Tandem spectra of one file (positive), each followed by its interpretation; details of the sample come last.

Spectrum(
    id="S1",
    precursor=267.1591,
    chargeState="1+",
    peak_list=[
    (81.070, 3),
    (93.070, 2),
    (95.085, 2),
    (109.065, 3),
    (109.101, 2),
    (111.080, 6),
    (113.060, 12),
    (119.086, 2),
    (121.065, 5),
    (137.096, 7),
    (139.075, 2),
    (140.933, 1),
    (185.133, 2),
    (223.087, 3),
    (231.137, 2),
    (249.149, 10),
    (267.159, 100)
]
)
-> Composition C15H23O4+; not identified further. tR 8.1 min.
Peaks: 81.070 = C6H9+; 93.070 = C7H9+; 95.085 = C7H11+; 109.065 = C7H9O+; 109.101 = C8H13+; 111.080 = C7H11O+; 113.060 = C6H9O2+; 119.086 = C9H11+; 121.065 = C8H9O+; 137.096 = C9H13O+; 139.075 = C8H11O2+; 185.133 = C14H17+; 231.137 = C15H19O2+; 249.149 = C15H21O3+; 267.159 = precursor

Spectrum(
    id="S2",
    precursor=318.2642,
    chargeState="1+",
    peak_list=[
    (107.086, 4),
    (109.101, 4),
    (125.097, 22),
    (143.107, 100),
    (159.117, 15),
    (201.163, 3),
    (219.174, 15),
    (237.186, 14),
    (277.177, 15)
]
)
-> Ion formula probably C17H36NO4+. tR 8.1 min.
Peaks: 107.086 = C8H11+; 125.097 = C8H13O+; 143.107 = C8H15O2+; 159.117 = C12H15+; 219.174 = C15H23O+; 237.186 = C15H25O2+

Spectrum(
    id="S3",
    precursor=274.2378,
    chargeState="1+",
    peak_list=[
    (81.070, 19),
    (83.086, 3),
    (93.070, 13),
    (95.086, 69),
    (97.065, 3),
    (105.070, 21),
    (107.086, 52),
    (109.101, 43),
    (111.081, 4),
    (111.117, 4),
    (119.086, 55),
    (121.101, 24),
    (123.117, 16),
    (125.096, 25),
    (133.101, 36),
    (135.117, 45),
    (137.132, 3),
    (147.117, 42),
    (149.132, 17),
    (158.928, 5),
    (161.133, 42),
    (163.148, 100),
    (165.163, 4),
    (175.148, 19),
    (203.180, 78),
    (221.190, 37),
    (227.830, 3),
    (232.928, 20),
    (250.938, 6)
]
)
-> Likely formula C15H28O3 ([M+NH4]+, ion C15H32NO3+). tR 8.1 min.
Peaks: 81.070 = C6H9+; 93.070 = C7H9+; 95.086 = C7H11+; 105.070 = C8H9+; 107.086 = C8H11+; 109.101 = C8H13+; 111.081 = C7H11O+; 119.086 = C9H11+; 121.101 = C9H13+; 123.117 = C9H15+; 125.096 = C8H13O+; 133.101 = C10H13+; 135.117 = C10H15+; 147.117 = C11H15+; 149.132 = C11H17+; 161.133 = C12H17+; 163.148 = C12H19+; 175.148 = C13H19+; 203.180 = C15H23+; 221.190 = C15H25O+

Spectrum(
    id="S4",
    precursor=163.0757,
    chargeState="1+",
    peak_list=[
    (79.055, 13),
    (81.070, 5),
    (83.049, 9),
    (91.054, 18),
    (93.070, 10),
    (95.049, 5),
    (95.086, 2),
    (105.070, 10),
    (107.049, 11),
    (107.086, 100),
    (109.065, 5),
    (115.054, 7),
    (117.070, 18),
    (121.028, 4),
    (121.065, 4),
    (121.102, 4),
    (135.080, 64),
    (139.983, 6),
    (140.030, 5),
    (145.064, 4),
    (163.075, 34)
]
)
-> Composition C10H11O2+; not identified further. tR 8.2 min.
Peaks: 79.055 = C6H7+; 81.070 = C6H9+; 83.049 = C5H7O+; 91.054 = C7H7+; 93.070 = C7H9+; 95.049 = C6H7O+; 105.070 = C8H9+; 107.049 = C7H7O+; 107.086 = C8H11+; 109.065 = C7H9O+; 115.054 = C9H7+; 117.070 = C9H9+; 121.028 = C7H5O2+; 121.065 = C8H9O+; 135.080 = C9H11O+; 145.064 = C10H9O+; 163.075 = precursor

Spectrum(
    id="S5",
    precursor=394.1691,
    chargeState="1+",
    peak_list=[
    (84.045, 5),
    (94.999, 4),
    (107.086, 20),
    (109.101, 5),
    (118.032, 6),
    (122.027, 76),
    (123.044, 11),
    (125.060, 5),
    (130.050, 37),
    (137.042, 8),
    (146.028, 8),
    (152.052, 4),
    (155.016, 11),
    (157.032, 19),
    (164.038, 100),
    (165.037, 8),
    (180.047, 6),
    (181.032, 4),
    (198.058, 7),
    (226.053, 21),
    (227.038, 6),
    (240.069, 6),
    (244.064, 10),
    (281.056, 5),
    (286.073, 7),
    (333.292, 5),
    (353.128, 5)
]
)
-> Likely formula C20H27NO5S ([M+H]+, ion C20H28NO5S+). tR 8.3 min.
Peaks: 84.045 = C4H6NO+; 107.086 = C8H11+; 109.101 = C8H13+; 118.032 = C4H8NOS+; 122.027 = C3H8NO2S+; 123.044 = C7H7O2+; 125.060 = C7H9O2+; 130.050 = C5H8NO3+; 137.042 = C8H9S+; 146.028 = C5H8NO2S+; 152.052 = C8H10NS+; 155.016 = C7H7O2S+; 157.032 = C7H9O2S+; 164.038 = C5H10NO3S+; 165.037 = C9H9OS+; 180.047 = C9H10NOS+; 181.032 = C9H9O2S+; 198.058 = C9H12NO2S+; 226.053 = C10H12NO3S+; 227.038 = C10H11O4S+; 240.069 = C11H14NO3S+; 244.064 = C10H14NO4S+; 286.073 = C12H16NO5S+

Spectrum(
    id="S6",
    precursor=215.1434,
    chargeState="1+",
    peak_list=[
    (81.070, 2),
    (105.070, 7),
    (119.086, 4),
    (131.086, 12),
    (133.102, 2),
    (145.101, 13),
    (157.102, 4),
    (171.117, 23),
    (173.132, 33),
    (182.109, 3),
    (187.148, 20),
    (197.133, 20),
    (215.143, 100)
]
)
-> Composition C15H19O+; not identified further. tR 8.3 min.
Peaks: 81.070 = C6H9+; 105.070 = C8H9+; 119.086 = C9H11+; 131.086 = C10H11+; 133.102 = C10H13+; 145.101 = C11H13+; 157.102 = C12H13+; 171.117 = C13H15+; 173.132 = C13H17+; 187.148 = C14H19+; 197.133 = C15H17+; 215.143 = precursor

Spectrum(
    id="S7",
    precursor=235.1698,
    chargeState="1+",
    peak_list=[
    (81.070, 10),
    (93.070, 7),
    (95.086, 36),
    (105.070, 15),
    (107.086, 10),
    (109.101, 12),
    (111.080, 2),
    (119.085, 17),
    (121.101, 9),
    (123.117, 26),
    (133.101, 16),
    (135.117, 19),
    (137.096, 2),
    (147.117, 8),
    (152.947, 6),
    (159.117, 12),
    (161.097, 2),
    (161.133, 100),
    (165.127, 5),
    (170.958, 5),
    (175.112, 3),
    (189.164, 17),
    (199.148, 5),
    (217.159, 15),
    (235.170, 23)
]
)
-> Composition C15H23O2+; not identified further. tR 8.4 min.
Peaks: 81.070 = C6H9+; 93.070 = C7H9+; 95.086 = C7H11+; 105.070 = C8H9+; 107.086 = C8H11+; 109.101 = C8H13+; 119.085 = C9H11+; 121.101 = C9H13+; 123.117 = C9H15+; 133.101 = C10H13+; 135.117 = C10H15+; 147.117 = C11H15+; 159.117 = C12H15+; 161.133 = C12H17+; 165.127 = C11H17O+; 189.164 = C14H21+; 199.148 = C15H19+; 217.159 = C15H21O+; 235.170 = precursor

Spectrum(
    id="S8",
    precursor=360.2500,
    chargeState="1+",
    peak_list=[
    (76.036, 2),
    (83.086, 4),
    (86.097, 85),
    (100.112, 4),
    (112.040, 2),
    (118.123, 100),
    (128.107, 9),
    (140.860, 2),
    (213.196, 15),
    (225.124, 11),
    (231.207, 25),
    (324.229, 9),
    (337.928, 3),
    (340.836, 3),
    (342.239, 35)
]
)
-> Likely formula C17H33N3O5 ([M+H]+, ion C17H34N3O5+). tR 8.5 min.
Peaks: 83.086 = C6H11+; 86.097 = C5H12N+; 100.112 = C6H14N+; 118.123 = C6H16NO+; 128.107 = C7H14NO+; 213.196 = C12H25N2O+; 231.207 = C12H27N2O2+; 324.229 = C17H30N3O3+; 342.239 = C17H32N3O4+

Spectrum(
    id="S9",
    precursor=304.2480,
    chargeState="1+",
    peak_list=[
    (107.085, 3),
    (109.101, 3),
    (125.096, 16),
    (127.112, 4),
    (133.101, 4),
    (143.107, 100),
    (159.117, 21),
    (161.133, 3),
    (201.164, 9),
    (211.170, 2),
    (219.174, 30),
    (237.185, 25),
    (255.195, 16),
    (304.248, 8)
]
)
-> Ion formula probably C16H34NO4+. tR 8.6 min.
Peaks: 125.096 = C8H13O+; 127.112 = C8H15O+; 133.101 = C10H13+; 143.107 = C8H15O2+; 159.117 = C12H15+; 201.164 = C15H21+; 219.174 = C15H23O+; 237.185 = C15H25O2+; 255.195 = C15H27O3+; 304.248 = precursor

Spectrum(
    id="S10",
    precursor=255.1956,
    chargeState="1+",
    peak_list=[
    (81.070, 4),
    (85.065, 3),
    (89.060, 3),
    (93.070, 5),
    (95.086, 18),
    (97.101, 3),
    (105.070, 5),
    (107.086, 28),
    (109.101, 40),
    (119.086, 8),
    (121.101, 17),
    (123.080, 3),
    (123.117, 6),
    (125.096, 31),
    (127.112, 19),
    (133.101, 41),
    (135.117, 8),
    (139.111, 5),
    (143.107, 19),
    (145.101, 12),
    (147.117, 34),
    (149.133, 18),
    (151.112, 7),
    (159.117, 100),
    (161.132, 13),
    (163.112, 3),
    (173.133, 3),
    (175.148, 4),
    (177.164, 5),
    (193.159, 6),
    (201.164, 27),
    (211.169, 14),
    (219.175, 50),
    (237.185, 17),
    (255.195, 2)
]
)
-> Composition C15H27O3+; not identified further. Possibly an in-source product of S9. tR 8.6 min.
Peaks: 93.070 = C7H9+; 95.086 = C7H11+; 105.070 = C8H9+; 107.086 = C8H11+; 109.101 = C8H13+; 119.086 = C9H11+; 121.101 = C9H13+; 123.117 = C9H15+; 125.096 = C8H13O+; 127.112 = C8H15O+; 133.101 = C10H13+; 135.117 = C10H15+; 139.111 = C9H15O+; 143.107 = C8H15O2+; 149.133 = C11H17+; 151.112 = C10H15O+; 159.117 = C12H15+; 161.132 = C12H17+; 175.148 = C13H19+; 177.164 = C13H21+; 193.159 = C13H21O+; 201.164 = C15H21+; 211.169 = C13H23O2+; 219.175 = C15H23O+; 237.185 = C15H25O2+; 255.195 = precursor

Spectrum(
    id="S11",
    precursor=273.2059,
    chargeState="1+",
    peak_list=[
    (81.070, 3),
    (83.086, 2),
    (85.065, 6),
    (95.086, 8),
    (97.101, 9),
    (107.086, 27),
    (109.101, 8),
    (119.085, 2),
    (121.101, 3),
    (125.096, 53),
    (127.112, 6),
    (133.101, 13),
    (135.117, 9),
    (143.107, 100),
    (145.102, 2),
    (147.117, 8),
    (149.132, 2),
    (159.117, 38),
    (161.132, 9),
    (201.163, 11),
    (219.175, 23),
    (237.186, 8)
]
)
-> Likely formula C15H28O4 ([M+H]+, ion C15H29O4+). tR 8.6 min.
Peaks: 85.065 = C5H9O+; 95.086 = C7H11+; 97.101 = C7H13+; 107.086 = C8H11+; 109.101 = C8H13+; 125.096 = C8H13O+; 127.112 = C8H15O+; 133.101 = C10H13+; 135.117 = C10H15+; 143.107 = C8H15O2+; 147.117 = C11H15+; 159.117 = C12H15+; 161.132 = C12H17+; 201.163 = C15H21+; 219.175 = C15H23O+; 237.186 = C15H25O2+
Structure candidates for C15H28O4 [M+H]+, most likely first: 0.24 5-hydroxyepicyclonerodiol oxide, CC1C(C2(C)CCC(C(C)(C)O)O2)C(O)CC1(C)O; 0.76 not listed

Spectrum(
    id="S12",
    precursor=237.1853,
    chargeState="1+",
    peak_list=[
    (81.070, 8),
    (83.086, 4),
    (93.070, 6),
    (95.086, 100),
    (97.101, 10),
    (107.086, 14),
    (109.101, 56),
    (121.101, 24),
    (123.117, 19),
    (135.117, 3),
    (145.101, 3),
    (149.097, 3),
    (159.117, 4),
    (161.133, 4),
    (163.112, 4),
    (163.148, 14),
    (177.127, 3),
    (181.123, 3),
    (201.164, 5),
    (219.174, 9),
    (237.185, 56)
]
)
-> Composition C15H25O2+; not identified further. tR 8.8 min.
Peaks: 81.070 = C6H9+; 93.070 = C7H9+; 95.086 = C7H11+; 97.101 = C7H13+; 107.086 = C8H11+; 109.101 = C8H13+; 121.101 = C9H13+; 123.117 = C9H15+; 163.112 = C11H15O+; 163.148 = C12H19+; 201.164 = C15H21+; 219.174 = C15H23O+; 237.185 = precursor

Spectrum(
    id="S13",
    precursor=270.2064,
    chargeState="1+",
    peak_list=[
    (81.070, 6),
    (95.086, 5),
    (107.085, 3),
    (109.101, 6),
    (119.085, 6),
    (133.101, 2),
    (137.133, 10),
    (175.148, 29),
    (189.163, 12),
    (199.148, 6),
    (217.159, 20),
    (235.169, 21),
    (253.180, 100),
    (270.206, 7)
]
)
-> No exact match. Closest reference: Oxandrolone, CC12COC(=O)CC1CCC1C2CCC2(C)C1CCC2(C)O ([M+NH4]+ 324.2533), shifted by -54.0470 (-C4H6). Formula C15H24O3, [M+NH4]+. The link is tentative. tR 8.8 min.
Peaks: 81.070 = C6H9+; 95.086 = C7H11+; 107.085 = C8H11+; 109.101 = C8H13+; 119.085 = C9H11+; 133.101 = C10H13+; 175.148 = C13H19+; 199.148 = C15H19+; 217.159 = C15H21O+; 235.169 = C15H23O2+; 253.180 = C15H25O3+; 270.206 = precursor

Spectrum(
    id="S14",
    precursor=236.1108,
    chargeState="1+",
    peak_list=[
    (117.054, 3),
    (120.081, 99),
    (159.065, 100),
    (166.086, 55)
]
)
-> No confident match or formula. tR 9.0 min.

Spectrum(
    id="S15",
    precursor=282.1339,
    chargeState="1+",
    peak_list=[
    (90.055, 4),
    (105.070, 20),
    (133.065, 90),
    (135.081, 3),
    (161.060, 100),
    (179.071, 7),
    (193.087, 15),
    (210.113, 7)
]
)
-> Ion formula probably C14H20NO5+. tR 9.0 min.
Peaks: 105.070 = C8H9+; 133.065 = C9H9O+; 161.060 = C10H9O2+; 179.071 = C10H11O3+; 193.087 = C11H13O3+; 210.113 = C11H16NO3+

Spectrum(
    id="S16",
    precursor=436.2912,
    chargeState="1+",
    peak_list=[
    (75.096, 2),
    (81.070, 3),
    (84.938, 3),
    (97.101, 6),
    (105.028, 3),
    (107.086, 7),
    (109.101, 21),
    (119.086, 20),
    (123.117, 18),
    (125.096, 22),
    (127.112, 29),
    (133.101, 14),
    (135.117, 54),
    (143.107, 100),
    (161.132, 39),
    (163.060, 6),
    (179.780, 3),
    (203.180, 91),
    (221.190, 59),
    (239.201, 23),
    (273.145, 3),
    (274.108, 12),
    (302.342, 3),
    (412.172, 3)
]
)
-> Likely formula C21H38O8 ([M+NH4]+, ion C21H42NO8+). tR 9.1 min.
Peaks: 97.101 = C7H13+; 107.086 = C8H11+; 109.101 = C8H13+; 119.086 = C9H11+; 123.117 = C9H15+; 125.096 = C8H13O+; 127.112 = C8H15O+; 133.101 = C10H13+; 135.117 = C10H15+; 143.107 = C8H15O2+; 161.132 = C12H17+; 163.060 = C6H11O5+; 203.180 = C15H23+; 221.190 = C15H25O+; 239.201 = C15H27O2+

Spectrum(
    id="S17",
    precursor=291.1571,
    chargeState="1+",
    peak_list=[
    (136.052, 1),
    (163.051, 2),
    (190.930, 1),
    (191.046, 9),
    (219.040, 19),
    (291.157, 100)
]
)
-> Unknown. tR 9.2 min.

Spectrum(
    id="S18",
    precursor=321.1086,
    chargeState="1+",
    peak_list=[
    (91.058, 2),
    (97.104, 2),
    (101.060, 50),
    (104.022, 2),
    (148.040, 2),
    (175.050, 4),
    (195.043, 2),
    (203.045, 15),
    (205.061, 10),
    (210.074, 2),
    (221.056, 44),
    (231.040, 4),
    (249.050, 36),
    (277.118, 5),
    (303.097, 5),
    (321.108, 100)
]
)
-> Likely formula C15H16N2O6 ([M+H]+, ion C15H17N2O6+). Likely class: Pyridines and derivatives. tR 9.2 min.
Peaks: 101.060 = C5H9O2+; 148.040 = C8H6NO2+; 175.050 = C9H7N2O2+; 203.045 = C10H7N2O3+; 205.061 = C10H9N2O3+; 221.056 = C10H9N2O4+; 231.040 = C11H7N2O4+; 249.050 = C11H9N2O5+; 277.118 = C14H17N2O4+; 303.097 = C15H15N2O5+; 321.108 = precursor

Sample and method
Species: Fusarium culmorum
MS platform: Q-Exactive
Preparation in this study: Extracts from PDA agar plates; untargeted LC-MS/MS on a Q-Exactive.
Medium: PDA agar
Treatment: monoculture
Data set: Fusarium - Serratia Interaction
